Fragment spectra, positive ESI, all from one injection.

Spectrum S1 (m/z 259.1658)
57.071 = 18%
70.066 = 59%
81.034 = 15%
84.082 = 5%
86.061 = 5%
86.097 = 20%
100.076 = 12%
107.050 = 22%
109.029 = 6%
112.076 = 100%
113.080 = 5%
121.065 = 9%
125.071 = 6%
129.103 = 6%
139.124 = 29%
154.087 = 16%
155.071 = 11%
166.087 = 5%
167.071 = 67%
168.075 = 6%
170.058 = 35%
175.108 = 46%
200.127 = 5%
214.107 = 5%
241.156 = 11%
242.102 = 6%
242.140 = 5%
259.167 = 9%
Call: The ion is C12H23N2O4+. Likely class: Carboxylic acids and derivatives. Confidence 0.99. It comes off at 5.4 min.
Assigned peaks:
259.167 precursor
242.140 C12H20NO4+
241.156 C12H21N2O3+
175.108 C7H15N2O3+
170.058 C8H10O4+•
167.071 C9H11O3+
166.087 C9H12NO2+
155.071 C8H11O3+
154.087 C8H12NO2+
139.124 C8H15N2+
129.103 C6H13N2O+
125.071 C6H9N2O+
121.065 C8H9O+
112.076 C6H10NO+
109.029 C6H5O2+
107.050 C7H7O+
100.076 C5H10NO+
86.097 C5H12N+
86.061 C4H8NO+
84.082 C5H10N+
81.034 C5H5O+
70.066 C4H8N+
57.071 C4H9+

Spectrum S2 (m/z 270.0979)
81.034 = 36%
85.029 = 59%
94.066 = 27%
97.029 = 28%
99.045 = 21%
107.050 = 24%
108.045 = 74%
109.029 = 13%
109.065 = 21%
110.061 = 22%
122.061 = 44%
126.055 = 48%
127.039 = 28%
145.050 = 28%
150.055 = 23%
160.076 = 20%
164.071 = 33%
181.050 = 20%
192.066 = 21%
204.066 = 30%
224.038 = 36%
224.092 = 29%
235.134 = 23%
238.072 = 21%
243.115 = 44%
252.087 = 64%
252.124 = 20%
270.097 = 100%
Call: Unassigned. It comes off at 5.1 min.

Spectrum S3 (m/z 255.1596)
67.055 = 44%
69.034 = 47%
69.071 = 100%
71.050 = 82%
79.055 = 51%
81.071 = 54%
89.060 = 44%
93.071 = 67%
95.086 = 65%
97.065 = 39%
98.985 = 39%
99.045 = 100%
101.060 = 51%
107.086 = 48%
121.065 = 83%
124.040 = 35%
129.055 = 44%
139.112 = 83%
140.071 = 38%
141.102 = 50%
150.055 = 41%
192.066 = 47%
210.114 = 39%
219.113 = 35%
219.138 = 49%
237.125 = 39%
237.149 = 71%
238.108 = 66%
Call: Likely formula C14H22O4 ([M+H]+, ion C14H23O4+). Confidence 0.91. It comes off at 5.3 min.
Assigned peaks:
237.149 C14H21O3+
139.112 C9H15O+
129.055 C6H9O3+
121.065 C8H9O+
107.086 C8H11+
101.060 C5H9O2+
99.045 C5H7O2+
97.065 C6H9O+
95.086 C7H11+
93.071 C7H9+
81.071 C6H9+
79.055 C6H7+
71.050 C4H7O+
69.071 C5H9+
69.034 C4H5O+
67.055 C5H7+

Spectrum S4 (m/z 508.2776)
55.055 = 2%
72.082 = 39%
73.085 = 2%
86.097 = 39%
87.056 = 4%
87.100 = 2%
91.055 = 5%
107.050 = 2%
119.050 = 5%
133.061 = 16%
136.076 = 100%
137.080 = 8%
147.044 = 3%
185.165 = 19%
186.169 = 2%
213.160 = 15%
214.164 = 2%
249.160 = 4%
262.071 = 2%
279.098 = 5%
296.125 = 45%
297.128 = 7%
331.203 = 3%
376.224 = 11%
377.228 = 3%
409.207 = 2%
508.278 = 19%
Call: Likely formula C24H37N5O7 ([M+H]+, ion C24H38N5O7+). Likely class: Polypeptides. Confidence 1.00. It comes off at 5.3 min.
Assigned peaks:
508.278 precursor
296.125 C13H18N3O5+
279.098 C13H15N2O5+
213.160 C11H21N2O2+
185.165 C10H21N2O+
136.076 C8H10NO+
133.061 C4H9N2O3+
119.050 C8H7O+
91.055 C7H7+
86.097 C5H12N+
72.082 C4H10N+

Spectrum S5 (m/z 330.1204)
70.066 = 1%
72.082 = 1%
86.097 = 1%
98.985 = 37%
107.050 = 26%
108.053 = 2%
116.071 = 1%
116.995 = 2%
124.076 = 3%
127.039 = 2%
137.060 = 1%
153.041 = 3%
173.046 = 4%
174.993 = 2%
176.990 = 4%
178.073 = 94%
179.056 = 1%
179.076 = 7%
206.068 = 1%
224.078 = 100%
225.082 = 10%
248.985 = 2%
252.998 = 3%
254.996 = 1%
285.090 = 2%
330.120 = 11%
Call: Not annotated. It comes off at 5.5 min.

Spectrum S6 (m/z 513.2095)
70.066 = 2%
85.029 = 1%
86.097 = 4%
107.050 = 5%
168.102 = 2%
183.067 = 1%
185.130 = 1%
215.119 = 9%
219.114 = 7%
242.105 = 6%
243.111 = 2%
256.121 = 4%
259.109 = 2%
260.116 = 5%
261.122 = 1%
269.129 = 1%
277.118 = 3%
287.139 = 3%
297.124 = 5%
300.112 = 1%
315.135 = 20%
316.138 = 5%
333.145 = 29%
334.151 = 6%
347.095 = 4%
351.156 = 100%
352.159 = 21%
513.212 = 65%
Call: Unassigned. It comes off at 5.1 min.

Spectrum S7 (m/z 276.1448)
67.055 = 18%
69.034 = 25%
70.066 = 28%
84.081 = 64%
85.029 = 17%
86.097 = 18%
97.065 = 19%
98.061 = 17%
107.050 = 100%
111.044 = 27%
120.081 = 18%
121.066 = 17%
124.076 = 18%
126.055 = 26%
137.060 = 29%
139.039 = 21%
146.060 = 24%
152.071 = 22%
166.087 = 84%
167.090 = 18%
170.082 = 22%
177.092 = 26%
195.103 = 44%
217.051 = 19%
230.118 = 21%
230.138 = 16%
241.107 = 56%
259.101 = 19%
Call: The ion is C12H22NO6+. Confidence 0.93. It comes off at 5.3 min.
Assigned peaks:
241.107 C12H17O5+
195.103 C11H15O3+
177.092 C11H13O2+
170.082 C8H12NO3+
166.087 C9H12NO2+
139.039 C7H7O3+
137.060 C8H9O2+
121.066 C8H9O+
111.044 C6H7O2+
107.050 C7H7O+
97.065 C6H9O+
85.029 C4H5O2+
69.034 C4H5O+
67.055 C5H7+

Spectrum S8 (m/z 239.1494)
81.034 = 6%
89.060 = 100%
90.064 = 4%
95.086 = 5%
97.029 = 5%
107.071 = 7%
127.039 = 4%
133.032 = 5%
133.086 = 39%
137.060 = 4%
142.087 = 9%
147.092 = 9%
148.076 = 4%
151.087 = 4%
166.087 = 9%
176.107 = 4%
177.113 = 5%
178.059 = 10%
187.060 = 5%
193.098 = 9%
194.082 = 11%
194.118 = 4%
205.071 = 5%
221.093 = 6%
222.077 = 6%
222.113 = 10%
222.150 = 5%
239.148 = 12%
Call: Likely formula C10H22O6 ([M+H]+, ion C10H23O6+). Confidence 0.97. It comes off at 5.4 min.
Assigned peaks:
239.148 precursor
177.113 C8H17O4+
133.086 C6H13O3+
127.039 C6H7O3+
107.071 C4H11O3+
97.029 C5H5O2+
95.086 C7H11+
89.060 C4H9O2+
81.034 C5H5O+
Possible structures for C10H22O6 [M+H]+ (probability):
pentaethylene glycol, OCCOCCOCCOCCOCCO: 34%
other: 66%

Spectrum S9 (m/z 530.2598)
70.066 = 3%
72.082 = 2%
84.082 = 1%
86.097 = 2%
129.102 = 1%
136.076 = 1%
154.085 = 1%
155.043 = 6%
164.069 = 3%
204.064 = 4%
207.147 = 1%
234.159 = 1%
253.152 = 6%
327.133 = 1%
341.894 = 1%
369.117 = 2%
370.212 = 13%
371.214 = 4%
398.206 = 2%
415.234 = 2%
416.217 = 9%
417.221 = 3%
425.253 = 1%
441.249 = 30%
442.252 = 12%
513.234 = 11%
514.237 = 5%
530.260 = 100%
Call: Likely formula C24H37N5O7 ([M+Na]+, ion C24H37N5NaO7+). Likely class: Polypeptides. Confidence 1.00. It comes off at 5.3 min.
Assigned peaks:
530.260 precursor
513.234 C24H34N4NaO7+
441.249 C22H34N4NaO4+
416.217 C17H30N5O7+
415.234 C20H32N4NaO4+
370.212 C19H29N3NaO3+
253.152 C8H21N4O5+
204.064 C9H11NNaO3+
164.069 C7H11NNaO2+
86.097 C5H12N+
72.082 C4H10N+
70.066 C4H8N+

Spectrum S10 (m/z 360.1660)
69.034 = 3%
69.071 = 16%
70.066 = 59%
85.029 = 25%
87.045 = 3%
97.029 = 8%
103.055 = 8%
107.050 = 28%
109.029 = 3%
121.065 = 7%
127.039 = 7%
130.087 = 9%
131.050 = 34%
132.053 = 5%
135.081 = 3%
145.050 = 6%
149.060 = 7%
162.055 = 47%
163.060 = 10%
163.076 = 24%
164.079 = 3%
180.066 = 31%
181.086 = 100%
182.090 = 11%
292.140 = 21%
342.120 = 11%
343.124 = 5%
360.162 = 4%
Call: The ion is C16H26NO8+. Confidence 1.00. It comes off at 5.1 min.
Assigned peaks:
292.140 C12H22NO7+
181.086 C10H13O3+
180.066 C9H10NO3+
163.076 C10H11O2+
162.055 C9H8NO2+
149.060 C9H9O2+
145.050 C6H9O4+
131.050 C9H7O+
127.039 C6H7O3+
121.065 C8H9O+
107.050 C7H7O+
103.055 C8H7+
97.029 C5H5O2+
85.029 C4H5O2+
69.071 C5H9+

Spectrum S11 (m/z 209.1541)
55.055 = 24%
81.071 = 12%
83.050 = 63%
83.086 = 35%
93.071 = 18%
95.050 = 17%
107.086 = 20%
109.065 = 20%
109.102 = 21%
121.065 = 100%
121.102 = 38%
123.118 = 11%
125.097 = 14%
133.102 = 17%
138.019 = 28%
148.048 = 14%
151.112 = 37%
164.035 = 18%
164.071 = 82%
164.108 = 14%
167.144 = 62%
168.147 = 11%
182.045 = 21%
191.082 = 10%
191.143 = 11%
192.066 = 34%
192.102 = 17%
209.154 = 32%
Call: The ion is C13H21O2+. Confidence 1.00. It comes off at 5.5 min.
Assigned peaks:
209.154 precursor
191.143 C13H19O+
167.144 C11H19O+
151.112 C10H15O+
133.102 C10H13+
125.097 C8H13O+
123.118 C9H15+
121.102 C9H13+
121.065 C8H9O+
109.102 C8H13+
109.065 C7H9O+
107.086 C8H11+
95.050 C6H7O+
93.071 C7H9+
83.086 C6H11+
83.050 C5H7O+
81.071 C6H9+
55.055 C4H7+

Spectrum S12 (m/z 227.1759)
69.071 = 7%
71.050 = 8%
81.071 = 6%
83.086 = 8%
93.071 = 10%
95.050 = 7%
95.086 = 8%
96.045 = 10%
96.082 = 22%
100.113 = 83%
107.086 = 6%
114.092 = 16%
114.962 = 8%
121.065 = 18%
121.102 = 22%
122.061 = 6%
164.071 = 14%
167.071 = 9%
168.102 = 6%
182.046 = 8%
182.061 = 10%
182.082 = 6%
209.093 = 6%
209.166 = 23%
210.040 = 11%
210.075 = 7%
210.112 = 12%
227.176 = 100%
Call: Best ion formula, uncertain: C12H23N2O2+. Confidence 0.84. It comes off at 5.5 min.
Assigned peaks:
227.176 precursor
209.166 C12H21N2O+
168.102 C9H14NO2+
122.061 C7H8NO+
121.102 C9H13+
121.065 C8H9O+
114.092 C6H12NO+
107.086 C8H11+
100.113 C6H14N+
96.082 C6H10N+
96.045 C5H6NO+
95.086 C7H11+
95.050 C6H7O+
93.071 C7H9+
83.086 C6H11+
81.071 C6H9+
71.050 C4H7O+
69.071 C5H9+

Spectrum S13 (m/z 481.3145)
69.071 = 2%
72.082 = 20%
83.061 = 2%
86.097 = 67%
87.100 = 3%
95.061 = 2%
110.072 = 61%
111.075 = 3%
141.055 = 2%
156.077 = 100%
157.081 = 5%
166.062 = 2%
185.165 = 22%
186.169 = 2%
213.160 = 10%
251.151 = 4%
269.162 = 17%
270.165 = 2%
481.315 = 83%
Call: Likely formula C23H40N6O5 ([M+H]+, ion C23H41N6O5+). Likely class: Polypeptides. Confidence 0.99. It comes off at 5.2 min.
Assigned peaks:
481.315 precursor
269.162 C12H21N4O3+
251.151 C12H19N4O2+
213.160 C11H21N2O2+
185.165 C10H21N2O+
156.077 C6H10N3O2+
110.072 C5H8N3+
86.097 C5H12N+
72.082 C4H10N+

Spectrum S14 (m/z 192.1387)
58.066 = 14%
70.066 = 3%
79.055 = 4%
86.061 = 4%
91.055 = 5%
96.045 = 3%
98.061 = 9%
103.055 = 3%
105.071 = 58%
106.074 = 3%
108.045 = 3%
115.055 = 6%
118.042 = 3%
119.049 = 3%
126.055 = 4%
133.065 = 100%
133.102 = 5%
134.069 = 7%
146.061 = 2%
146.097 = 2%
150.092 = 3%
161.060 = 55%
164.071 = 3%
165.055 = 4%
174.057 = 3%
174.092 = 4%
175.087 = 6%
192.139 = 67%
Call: The ion is C12H18NO+. Confidence 0.99. It comes off at 5.2 min.
Assigned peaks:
192.139 precursor
133.102 C10H13+
133.065 C9H9O+
115.055 C9H7+
105.071 C8H9+
98.061 C5H8NO+
91.055 C7H7+
86.061 C4H8NO+
79.055 C6H7+
58.066 C3H8N+

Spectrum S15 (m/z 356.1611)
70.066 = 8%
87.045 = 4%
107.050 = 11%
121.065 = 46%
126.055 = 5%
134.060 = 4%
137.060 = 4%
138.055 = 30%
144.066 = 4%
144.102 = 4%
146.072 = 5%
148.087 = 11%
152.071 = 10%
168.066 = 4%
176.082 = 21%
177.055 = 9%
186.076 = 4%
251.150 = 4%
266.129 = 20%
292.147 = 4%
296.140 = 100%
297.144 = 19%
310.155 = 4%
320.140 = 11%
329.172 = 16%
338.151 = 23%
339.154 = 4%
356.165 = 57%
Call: No annotation. It comes off at 5.1 min.

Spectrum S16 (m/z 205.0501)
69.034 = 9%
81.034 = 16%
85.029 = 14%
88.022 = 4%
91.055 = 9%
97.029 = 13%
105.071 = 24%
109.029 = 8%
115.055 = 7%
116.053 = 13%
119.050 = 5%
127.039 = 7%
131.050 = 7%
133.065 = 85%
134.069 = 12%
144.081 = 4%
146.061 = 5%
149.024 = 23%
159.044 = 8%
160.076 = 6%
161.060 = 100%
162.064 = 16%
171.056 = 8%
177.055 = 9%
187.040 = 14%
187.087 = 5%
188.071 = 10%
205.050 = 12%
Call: The ion is C11H9O4+. Confidence 1.00. It comes off at 5.5 min.
Assigned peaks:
205.050 precursor
187.040 C11H7O3+
177.055 C10H9O3+
161.060 C10H9O2+
159.044 C10H7O2+
149.024 C8H5O3+
133.065 C9H9O+
131.050 C9H7O+
119.050 C8H7O+
115.055 C9H7+
109.029 C6H5O2+
105.071 C8H9+
97.029 C5H5O2+
91.055 C7H7+
85.029 C4H5O2+
81.034 C5H5O+
69.034 C4H5O+

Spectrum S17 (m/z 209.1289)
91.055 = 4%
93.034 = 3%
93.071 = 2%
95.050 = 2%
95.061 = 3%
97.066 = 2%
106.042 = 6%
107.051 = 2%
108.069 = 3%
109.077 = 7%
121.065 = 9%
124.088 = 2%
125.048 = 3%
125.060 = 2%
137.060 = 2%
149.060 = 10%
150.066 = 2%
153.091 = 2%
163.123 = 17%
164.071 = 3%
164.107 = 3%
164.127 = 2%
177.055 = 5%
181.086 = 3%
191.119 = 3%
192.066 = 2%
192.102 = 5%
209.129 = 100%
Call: The ion is C11H17N2O2+. Confidence 0.99. It comes off at 5.3 min.
Assigned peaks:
209.129 precursor
192.102 C11H14NO2+
191.119 C11H15N2O+
164.107 C10H14NO+
164.071 C9H10NO2+
163.123 C10H15N2+
153.091 C9H13O2+
149.060 C9H9O2+
137.060 C8H9O2+
125.060 C7H9O2+
125.048 C6H7NO2+•
121.065 C8H9O+
109.077 C6H9N2+
108.069 C6H8N2+•
107.051 C7H7O+
106.042 C7H6O+•
97.066 C6H9O+
95.061 C5H7N2+
95.050 C6H7O+
93.071 C7H9+
93.034 C6H5O+
91.055 C7H7+

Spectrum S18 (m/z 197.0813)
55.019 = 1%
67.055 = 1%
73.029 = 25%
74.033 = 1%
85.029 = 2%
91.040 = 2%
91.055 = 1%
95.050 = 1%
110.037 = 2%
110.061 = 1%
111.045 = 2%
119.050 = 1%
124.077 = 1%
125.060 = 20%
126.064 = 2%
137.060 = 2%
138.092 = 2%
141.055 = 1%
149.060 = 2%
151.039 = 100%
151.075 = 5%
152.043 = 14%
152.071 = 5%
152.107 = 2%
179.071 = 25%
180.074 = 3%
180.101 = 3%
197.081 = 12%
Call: The ion is C10H13O4+. Likely class: Organooxygen compounds. Confidence 1.00. It comes off at 5.2 min.
Assigned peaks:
197.081 precursor
179.071 C10H11O3+
151.039 C8H7O3+
125.060 C7H9O2+
73.029 C3H5O2+

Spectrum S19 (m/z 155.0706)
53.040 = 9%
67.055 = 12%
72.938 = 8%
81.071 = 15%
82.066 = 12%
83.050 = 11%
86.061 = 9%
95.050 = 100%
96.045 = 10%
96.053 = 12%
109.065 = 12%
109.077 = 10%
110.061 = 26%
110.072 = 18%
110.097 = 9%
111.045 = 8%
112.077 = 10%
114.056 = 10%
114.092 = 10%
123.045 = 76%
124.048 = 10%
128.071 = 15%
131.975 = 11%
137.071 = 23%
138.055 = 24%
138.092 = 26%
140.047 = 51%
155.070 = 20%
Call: Likely formula C8H10O3 ([M+H]+, ion C8H11O3+). Confidence 0.93. It comes off at 5.2 min.
Assigned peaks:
155.070 precursor
140.047 C7H8O3+•
123.045 C7H7O2+
111.045 C6H7O2+
109.065 C7H9O+
95.050 C6H7O+
83.050 C5H7O+
81.071 C6H9+
67.055 C5H7+
53.040 C4H5+

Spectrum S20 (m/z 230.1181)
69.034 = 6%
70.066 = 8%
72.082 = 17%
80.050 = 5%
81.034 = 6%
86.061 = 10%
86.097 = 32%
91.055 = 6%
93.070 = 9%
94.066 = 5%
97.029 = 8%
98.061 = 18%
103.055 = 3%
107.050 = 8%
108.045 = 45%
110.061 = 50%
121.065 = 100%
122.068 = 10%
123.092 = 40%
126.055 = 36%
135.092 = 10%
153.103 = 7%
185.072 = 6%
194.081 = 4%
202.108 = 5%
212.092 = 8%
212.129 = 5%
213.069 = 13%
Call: Likely formula C14H15NO2 ([M+H]+, ion C14H16NO2+). Confidence 0.94. It comes off at 5.4 min.
Assigned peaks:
126.055 C6H8NO2+
121.065 C8H9O+
110.061 C6H8NO+
108.045 C6H6NO+
107.050 C7H7O+
98.061 C5H8NO+
97.029 C5H5O2+
94.066 C6H8N+
93.070 C7H9+
91.055 C7H7+
86.061 C4H8NO+
81.034 C5H5O+
80.050 C5H6N+
72.082 C4H10N+
70.066 C4H8N+
69.034 C4H5O+

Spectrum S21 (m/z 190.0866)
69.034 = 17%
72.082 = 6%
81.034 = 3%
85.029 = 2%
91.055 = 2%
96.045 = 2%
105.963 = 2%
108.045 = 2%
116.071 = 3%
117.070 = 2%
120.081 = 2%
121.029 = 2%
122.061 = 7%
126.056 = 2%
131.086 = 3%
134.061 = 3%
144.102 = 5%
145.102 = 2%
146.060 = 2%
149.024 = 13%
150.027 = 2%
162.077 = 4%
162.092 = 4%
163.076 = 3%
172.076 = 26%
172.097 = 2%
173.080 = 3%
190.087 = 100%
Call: The ion is C11H12NO2+. Confidence 0.97. It comes off at 5.1 min.
Assigned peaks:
190.087 precursor
172.076 C11H10NO+
163.076 C10H11O2+
162.092 C10H12NO+
146.060 C9H8NO+
134.061 C8H8NO+
131.086 C10H11+
126.056 C6H8NO2+
122.061 C7H8NO+
121.029 C7H5O2+
120.081 C8H10N+
117.070 C9H9+
108.045 C6H6NO+
96.045 C5H6NO+
91.055 C7H7+
85.029 C4H5O2+
81.034 C5H5O+
69.034 C4H5O+

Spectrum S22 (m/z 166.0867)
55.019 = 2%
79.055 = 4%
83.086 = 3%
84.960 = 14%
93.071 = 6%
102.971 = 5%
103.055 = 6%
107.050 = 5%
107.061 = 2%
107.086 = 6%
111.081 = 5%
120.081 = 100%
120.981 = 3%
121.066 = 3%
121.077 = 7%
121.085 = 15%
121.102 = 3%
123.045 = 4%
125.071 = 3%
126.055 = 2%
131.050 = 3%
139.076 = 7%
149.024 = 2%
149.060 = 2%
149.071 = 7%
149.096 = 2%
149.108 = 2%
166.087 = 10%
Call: The ion is C9H12NO2+. Confidence 1.00. It comes off at 5.5 min.
Assigned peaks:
166.087 precursor
139.076 C8H11O2+
120.081 C8H10N+
111.081 C7H11O+
107.086 C8H11+
107.050 C7H7O+
103.055 C8H7+
93.071 C7H9+

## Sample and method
Sample origin: Cyrtopodium glutiniferum
Instrument: Q Exactive Plus
Preparation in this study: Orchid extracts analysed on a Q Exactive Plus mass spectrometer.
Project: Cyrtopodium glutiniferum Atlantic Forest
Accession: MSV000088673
